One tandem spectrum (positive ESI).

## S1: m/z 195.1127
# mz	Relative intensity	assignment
98.0602	105	C5H8NO+
125.0708	43	C6H9N2O+
135.0439	11	C8H7O2+
136.0471	34
149.0119	9
195.1124	999	C10H15N2O2+ precursor
Assignment: Composition C10H15N2O2+; not identified further. Confidence 0.93. RT 0.8 min.

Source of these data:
Organisms in the study include: Pseudomonas, Bacillus
MS platform: Q Exactive
Preparation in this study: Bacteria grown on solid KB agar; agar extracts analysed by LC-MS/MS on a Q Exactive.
Time: 24 h
Study: Pseud Bac interaction
Repository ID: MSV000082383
